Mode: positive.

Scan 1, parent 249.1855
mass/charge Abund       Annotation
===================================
105.0697    3394        C8H9+ loss of C8H16O2
117.0694    1711        C9H9+ loss of C7H16O2
119.0859    1799        C9H11+ loss of C7H14O2
131.0846    1674        C10H11+ loss of C6H14O2
133.1011    3347        C10H13+ loss of C6H12O2
135.1166    1705        C10H15+ loss of C6H10O2
145.1002    1676        C11H13+ loss of C5H12O2
147.1167    4636        C11H15+ loss of C5H10O2
149.1315    1281        C11H17+ loss of C5H8O2
157.1004    1608
161.0983    1173
171.1148    1267
189.1629    1592        C14H21+ loss of C2H4O2
193.1222    1512        C12H17O2+ loss of C4H8
213.1633    2017        C16H21+ loss of 2 H2O
231.1750    2214        C16H23O+ loss of H2O
247.1673    1572
249.1849    10000       C16H25O2+ precursor
Annotation?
Composition C16H25O2+; not identified further. Confidence 1.00. It comes off at 244 s.

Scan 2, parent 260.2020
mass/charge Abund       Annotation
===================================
103.0547    692         C8H7+ loss of C9H19NO
105.0702    10000       C8H9+ loss of C9H17NO
106.0723    1270
121.0996    228
122.0964    1991        C8H12N+ loss of C9H14O
123.0972    333
130.0642    361
139.1117    518         C9H15O+ loss of C8H11N
148.0755    523         C9H10NO+ loss of C8H16
149.0777    211
180.0887    251
190.1223    1295        C12H16NO+ loss of C5H10
191.1225    251
204.1391    922         C13H18NO+ loss of C4H8
218.1520    270
220.1050    159
260.2019    9502        C17H26NO+ precursor
What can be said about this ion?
Composition C17H26NO+; not identified further. Likely class: Fatty Acyls. Confidence 1.00. It comes off at 267 s.

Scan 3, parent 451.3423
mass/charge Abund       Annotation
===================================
95.0840     892
121.1015    1642        C9H13+
131.0866    1008
133.1004    963         C10H13+
135.1172    827         C10H15+
147.1165    1113        C11H15+
159.1151    804
217.1412    1240
235.2043    1897        C16H27O+
251.2014    1169        C16H27O2+
397.3117    1025        C27H41O2+ loss of 3 H2O
415.3215    2137        C27H43O3+ loss of 2 H2O
416.3217    1164
417.3341    855
433.3312    8057        C27H45O4+ loss of H2O
434.3322    2732
435.3453    1509
451.3413    10000       C27H47O5+ precursor
Annotation?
Composition C27H47O5+; not identified further. Confidence 0.98. It comes off at 288 s.

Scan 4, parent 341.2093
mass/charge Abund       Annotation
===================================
123.0795    907         C8H11O+
323.1989    2028        C20H28NaO2+ loss of H2O
325.1650    536
339.1907    602
339.2957    594
341.2079    10000       C20H30NaO3+ precursor
Best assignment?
Composition C20H30NaO3+; not identified further. Confidence 0.92. It comes off at 294 s.

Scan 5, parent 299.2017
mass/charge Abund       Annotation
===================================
107.0861    2197        C8H11+ loss of C12H16O2
117.0696    4155        C9H9+ loss of C11H18O2
119.0847    2202        C9H11+ loss of C11H16O2
129.0692    3518        C10H9+ loss of C10H18O2
131.0851    4006        C10H11+ loss of C10H16O2
141.0695    2362        C11H9+ loss of C9H18O2
143.0854    2612        C11H11+ loss of C9H16O2
145.1006    5264        C11H13+ loss of C9H14O2
147.1157    2020        C11H15+ loss of C9H12O2
157.1019    2651        C12H13+ loss of C8H14O2
159.1166    2242        C12H15+ loss of C8H12O2
171.1173    3625        C13H15+ loss of C7H12O2
173.1321    2771        C13H17+ loss of C7H10O2
183.1166    2072        C14H15+ loss of C6H12O2
187.1479    2595        C14H19+ loss of C6H8O2
209.1319    2260        C16H17+ loss of C4H10O2
281.1899    1924        C20H25O+ loss of H2O
299.2016    10000       C20H27O2+ precursor
Which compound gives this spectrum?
Composition C20H27O2+; not identified further. Confidence 1.00. It comes off at 306 s.

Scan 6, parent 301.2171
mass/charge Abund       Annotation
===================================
105.0686    2881
117.0704    1863        C9H9+ loss of C11H20O2
129.0689    1763        C10H9+ loss of C10H20O2
131.0862    2266        C10H11+ loss of C10H18O2
133.1001    1716        C10H13+ loss of C10H16O2
143.0846    2822        C11H11+ loss of C9H18O2
145.1006    1770        C11H13+ loss of C9H16O2
147.1146    1836
157.1013    1984        C12H13+ loss of C8H16O2
171.1173    3210        C13H15+ loss of C7H14O2
175.1483    3237        C13H19+ loss of C7H10O2
185.1313    1978        C14H17+ loss of C6H12O2
187.1472    2085        C14H19+ loss of C6H10O2
199.1438    1943
255.2116    6333        C19H27+ loss of CH2O2
265.1954    2058        C20H25+ loss of 2 H2O
283.2040    3633        C20H27O+ loss of H2O
301.2166    10000       C20H29O2+ precursor
Best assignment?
Composition C20H29O2+; not identified further. Confidence 1.00. It comes off at 381 s.

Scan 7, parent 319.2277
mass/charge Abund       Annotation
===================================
105.0691    3962        C8H9+
117.0704    1371        C9H9+
119.0857    2849        C9H11+
129.0703    2070        C10H9+ loss of C10H22O3
131.0869    1672
143.0863    2423        C11H11+ loss of C9H20O3
155.0704    6704        C8H11O3+ loss of C12H20
157.1013    1542        C12H13+ loss of C8H18O3
171.1172    2426        C13H15+ loss of C7H16O3
175.1480    3533        C13H19+ loss of C7H12O3
227.1812    1462
255.2109    7808        C19H27+ loss of CH2O2 + H2O
256.2141    1692
265.1950    1644        C20H25+ loss of 3 H2O
283.2056    3718        C20H27O+ loss of 2 H2O
301.2171    10000       C20H29O2+ loss of H2O
302.2184    2590
319.2268    5220        C20H31O3+ precursor
What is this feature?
Composition C20H31O3+; not identified further. Confidence 1.00. It comes off at 382 s.

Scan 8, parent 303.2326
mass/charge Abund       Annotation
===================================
105.0696    1172        C8H9+ loss of C12H22O2
107.0859    1666        C8H11+ loss of C12H20O2
119.0878    1427
131.0844    1323        C10H11+ loss of C10H20O2
133.0991    911
145.1046    807
147.1152    927
149.0975    812
149.1349    849
159.1159    1328        C12H15+ loss of C8H16O2
161.1312    896
175.1493    1224
189.1646    1682        C14H21+ loss of C6H10O2
201.1265    958         C14H17O+ loss of C6H14O
221.1534    906         C14H21O2+ loss of C6H10
257.1882    984         C18H25O+ loss of C2H6O
267.2110    1141        C20H27+ loss of 2 H2O
303.2322    10000       C20H31O2+ precursor
What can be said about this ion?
Composition C20H31O2+; not identified further. Confidence 1.00. It comes off at 443 s.

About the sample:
Organism: Cyanobacteria
Mass spectrometer: maXis
Data set: Cyanobacteria Plate 32 33 34
